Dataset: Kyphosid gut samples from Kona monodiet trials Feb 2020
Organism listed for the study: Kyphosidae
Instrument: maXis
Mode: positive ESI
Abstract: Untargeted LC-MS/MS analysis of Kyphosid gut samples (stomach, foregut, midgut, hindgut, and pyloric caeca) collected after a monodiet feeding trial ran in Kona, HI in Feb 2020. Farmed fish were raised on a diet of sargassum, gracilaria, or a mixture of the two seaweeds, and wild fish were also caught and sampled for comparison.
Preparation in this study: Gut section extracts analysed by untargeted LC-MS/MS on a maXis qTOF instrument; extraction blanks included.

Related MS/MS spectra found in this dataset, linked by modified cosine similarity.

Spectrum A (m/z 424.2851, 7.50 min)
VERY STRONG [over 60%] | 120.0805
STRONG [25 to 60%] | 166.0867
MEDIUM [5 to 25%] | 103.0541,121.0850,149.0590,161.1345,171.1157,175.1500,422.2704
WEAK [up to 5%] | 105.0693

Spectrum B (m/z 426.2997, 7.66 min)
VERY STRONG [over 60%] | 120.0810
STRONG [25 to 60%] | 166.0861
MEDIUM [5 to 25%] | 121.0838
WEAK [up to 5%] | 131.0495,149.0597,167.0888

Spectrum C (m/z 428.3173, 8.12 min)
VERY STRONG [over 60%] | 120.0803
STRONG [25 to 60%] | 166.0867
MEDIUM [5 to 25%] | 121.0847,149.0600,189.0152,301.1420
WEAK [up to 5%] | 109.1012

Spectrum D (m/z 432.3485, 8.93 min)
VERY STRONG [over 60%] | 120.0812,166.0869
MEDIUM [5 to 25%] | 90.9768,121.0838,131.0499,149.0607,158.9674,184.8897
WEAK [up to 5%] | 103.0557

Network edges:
C = B +H2 (2.0176)
D = B +H6 (6.0488)
B = A +H2 (2.0146)

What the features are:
B: C27H40NO3+; most likely C27H39NO3 as [M+H]+. No structure assigned. Likely class: Carboxylic acids and derivatives.
C: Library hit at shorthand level: FA 18:2 amide of phenylalanine | C27H41NO3 | [M+H]+. The chain is known only by its carbons and double bonds. Class: N-acyl amide.
D: Level 2: C27H45NO3 | [M+H]+ | CCCCCCCCCCCCCCCCCC(=O)NC(Cc1ccccc1)C(=O)O Chain, branch and double-bond positions are not determined.
A: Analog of FA 18:3 amide of phenylalanine; mass difference -2.0157, -H2. Formula C27H37NO3, [M+H]+. Likely change: two fewer hydrogens (one more ring or double bond). The formula is firmer than the structure.
